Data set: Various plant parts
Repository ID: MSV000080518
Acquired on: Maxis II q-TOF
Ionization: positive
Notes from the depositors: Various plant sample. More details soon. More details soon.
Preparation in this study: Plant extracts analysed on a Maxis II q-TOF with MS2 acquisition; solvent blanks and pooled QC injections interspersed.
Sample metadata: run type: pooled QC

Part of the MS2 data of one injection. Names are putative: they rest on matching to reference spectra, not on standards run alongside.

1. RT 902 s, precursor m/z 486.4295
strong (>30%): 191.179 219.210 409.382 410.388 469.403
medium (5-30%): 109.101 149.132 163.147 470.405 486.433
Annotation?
Likely formula C32H52O2 ([M+NH4]+, ion C32H56NO2+). Confidence 0.92.
Ranked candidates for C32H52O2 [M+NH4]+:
- lupeol acetate, C=C(C)C1CCC2(C)CCC3(C)C(CCC4C5(C)CCC(OC(C)=O)C(C)(C)C5CCC43C)C12 (19%)
- taraxasterol acetate, C=C1CCC2(C)CCC3(C)C(CCC4C5(C)CCC(OC(C)=O)C(C)(C)C5CCC43C)C2C1C (12%)
- Germanicol acetate, CC(=O)OC1CCC2(C)C(CCC3(C)C2CCC2C4=CC(C)(C)CCC4(C)CCC23C)C1(C)C (9%)
- not listed (60%)

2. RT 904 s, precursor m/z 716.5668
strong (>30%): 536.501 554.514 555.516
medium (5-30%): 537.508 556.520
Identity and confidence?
Lipid HexCer 34:0;O4 (C40H79NO10, [M+H-H2O]+); chains and positions are not fixed. Confidence 0.97.

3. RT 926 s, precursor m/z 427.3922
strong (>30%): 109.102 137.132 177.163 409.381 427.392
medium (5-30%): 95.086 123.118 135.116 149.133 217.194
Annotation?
Ion formula C30H51O+; adduct and structure open. Class: Prenol lipids. Confidence 1.00.

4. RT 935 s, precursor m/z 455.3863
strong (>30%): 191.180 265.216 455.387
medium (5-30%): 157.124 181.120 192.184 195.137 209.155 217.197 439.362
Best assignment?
Ion formula C31H51O2+; adduct and structure open. Confidence 0.99.

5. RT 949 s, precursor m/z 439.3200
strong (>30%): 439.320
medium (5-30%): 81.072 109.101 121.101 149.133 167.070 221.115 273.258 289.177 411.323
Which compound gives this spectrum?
Ion formula C29H43O3+; adduct and structure open. Confidence 1.00.
Ranked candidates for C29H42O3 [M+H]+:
- CC(C)=CCCC(C)=CCCC(C)=CCCC1(C)CCc2c(C=O)c(O)c(C)c(C)c2O1 (17%)
- CC(C)=CCCC(C)=CCCC(C)=CCCC1(C)CCc2c(C)c(OC=O)cc(C)c2O1 (3%)
- CC(C)=CCCC(C)=CCCC(C)=CCCC1(C)CCc2c(C)c(O)c(C=O)c(C)c2O1 (3%)
- not listed (77%)

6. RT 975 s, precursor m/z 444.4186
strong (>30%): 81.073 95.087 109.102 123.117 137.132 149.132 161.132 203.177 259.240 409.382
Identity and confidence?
Likely formula C30H50O ([M+NH4]+, ion C30H54NO+). Confidence 0.95.
Ranked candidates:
- 2,3-Oxidosqualene, CC(C)=CCCC(C)=CCCC(C)=CCCC=C(C)CCC=C(C)CCC1OC1(C)C as [M+NH4]+ (18%)
- C=CC(C)(O)CCC=C(C)CCC=C(C)CCC=C(C)CCC=C(C)CCC=C(C)C as [M+NH4]+ (4%)
- 12-hydroxysqualene, CC(C)=CCCC(C)=CCCC(C)=CCC(O)C=C(C)CCC=C(C)CCC=C(C)C as [M+NH4]+ (3%)
- CC(C)=CCCC(C)(O)C1CCC2(C)C1CCC1C3(C)CCC(N)C(C)(C)C3CCC12C as [M+H]+ (3%)
- not listed (72%)

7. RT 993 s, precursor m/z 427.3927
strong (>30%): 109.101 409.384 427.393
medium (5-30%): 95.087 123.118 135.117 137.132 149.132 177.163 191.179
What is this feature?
Ion formula C30H51O+; adduct and structure open. Confidence 1.00.

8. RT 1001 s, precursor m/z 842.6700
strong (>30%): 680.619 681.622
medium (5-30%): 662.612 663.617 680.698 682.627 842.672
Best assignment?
Ion formula C48H92NO10+; adduct and structure open. Confidence 0.96.

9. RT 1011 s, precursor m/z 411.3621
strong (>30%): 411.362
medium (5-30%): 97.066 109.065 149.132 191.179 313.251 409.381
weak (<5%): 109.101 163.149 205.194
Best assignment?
Likely formula C29H46O ([M+H]+, ion C29H47O+). Confidence 0.99.

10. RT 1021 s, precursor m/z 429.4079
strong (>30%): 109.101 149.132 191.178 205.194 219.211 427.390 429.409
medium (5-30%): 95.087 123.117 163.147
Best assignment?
Ion formula C30H53O+; adduct and structure open. Confidence 0.99.

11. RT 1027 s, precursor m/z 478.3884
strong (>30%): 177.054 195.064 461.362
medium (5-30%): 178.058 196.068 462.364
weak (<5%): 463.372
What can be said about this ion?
Likely formula C29H48O4 ([M+NH4]+, ion C29H52NO4+). Confidence 0.99.
Ranked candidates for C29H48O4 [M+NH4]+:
- nonadecyl (E)-3-(4-hydroxy-3-methoxyphenyl)prop-2-enoate, CCCCCCCCCCCCCCCCCCCOC(=O)C=Cc1ccc(O)c(OC)c1 (43%)
- not listed (57%)

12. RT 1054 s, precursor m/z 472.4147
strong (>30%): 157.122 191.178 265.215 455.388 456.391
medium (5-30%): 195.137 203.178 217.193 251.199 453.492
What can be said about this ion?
Tentative composition C31H54NO2+. Confidence 0.52.

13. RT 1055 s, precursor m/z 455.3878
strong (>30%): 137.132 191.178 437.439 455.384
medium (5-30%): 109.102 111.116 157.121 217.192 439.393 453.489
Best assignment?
Ion formula C31H51O2+; adduct and structure open. Confidence 0.93.
Ranked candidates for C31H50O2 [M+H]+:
- CC(=O)C12CCC(C)C(C)C1C1=CCC3C4(C)CCC(O)C(C)(C)C4CCC3(C)C1(C)CC2 (32%)
- not listed (68%)

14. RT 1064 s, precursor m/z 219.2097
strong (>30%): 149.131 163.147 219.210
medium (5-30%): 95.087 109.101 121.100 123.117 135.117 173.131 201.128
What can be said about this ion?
Ion formula C16H27+; adduct and structure open. Confidence 1.00.

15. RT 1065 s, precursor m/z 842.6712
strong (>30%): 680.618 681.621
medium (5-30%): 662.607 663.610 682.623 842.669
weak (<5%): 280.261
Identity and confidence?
Ion formula C48H92NO10+; adduct and structure open. Confidence 0.99.

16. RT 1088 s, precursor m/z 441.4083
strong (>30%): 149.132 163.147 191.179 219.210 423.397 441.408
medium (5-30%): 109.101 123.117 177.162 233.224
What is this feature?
Ion formula C31H53O+; adduct and structure open. Confidence 1.00.

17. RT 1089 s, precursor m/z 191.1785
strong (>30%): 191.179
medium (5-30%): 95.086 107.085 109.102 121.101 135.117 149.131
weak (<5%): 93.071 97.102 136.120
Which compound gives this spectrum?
Ion formula C14H23+; adduct and structure open. Confidence 1.00.

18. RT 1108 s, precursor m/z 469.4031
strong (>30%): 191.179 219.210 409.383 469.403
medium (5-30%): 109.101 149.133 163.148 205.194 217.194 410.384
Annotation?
Ion formula C32H53O2+; adduct and structure open. Confidence 0.99.

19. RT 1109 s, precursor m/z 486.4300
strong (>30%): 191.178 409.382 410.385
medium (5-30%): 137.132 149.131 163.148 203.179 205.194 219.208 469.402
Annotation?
Ion formula C32H56NO2+; adduct and structure open. Confidence 0.99.

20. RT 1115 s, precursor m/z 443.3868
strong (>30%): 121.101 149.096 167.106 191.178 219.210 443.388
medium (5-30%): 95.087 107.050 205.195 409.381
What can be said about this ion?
Ion formula C30H51O2+; adduct and structure open. Confidence 0.99.

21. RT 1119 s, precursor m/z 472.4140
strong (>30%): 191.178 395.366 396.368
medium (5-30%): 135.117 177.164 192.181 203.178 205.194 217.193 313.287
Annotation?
Likely formula C31H50O2 ([M+NH4]+, ion C31H54NO2+). Confidence 0.98.

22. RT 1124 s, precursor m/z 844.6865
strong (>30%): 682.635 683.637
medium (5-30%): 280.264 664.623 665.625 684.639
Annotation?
Likely formula C48H93NO10 ([M+H]+, ion C48H94NO10+). Class: Sphingolipids. Confidence 0.96.

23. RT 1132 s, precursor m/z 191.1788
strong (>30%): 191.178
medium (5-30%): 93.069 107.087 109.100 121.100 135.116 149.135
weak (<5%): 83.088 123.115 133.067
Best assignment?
Ion formula C14H23+; adduct and structure open. Confidence 0.98.

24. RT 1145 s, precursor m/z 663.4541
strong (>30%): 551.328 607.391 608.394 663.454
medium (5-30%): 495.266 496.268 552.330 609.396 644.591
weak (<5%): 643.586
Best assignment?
[M+H]+ of C42H63O4P. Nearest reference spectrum Tris(2,4-di-tert-butylphenyl)phosphate, CC(C)(C)c1ccc(OP(=O)(Oc2ccc(C(C)(C)C)cc2C(C)(C)C)Oc2ccc(C(C)(C)C)cc2C(C)(C)C)c(C(C)(C)C)c1; the fit is partial, so an isomer is as likely.

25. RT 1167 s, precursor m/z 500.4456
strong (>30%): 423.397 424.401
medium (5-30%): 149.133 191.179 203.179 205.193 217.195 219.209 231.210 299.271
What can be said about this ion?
Ion formula C33H58NO2+; adduct and structure open. Confidence 0.98.
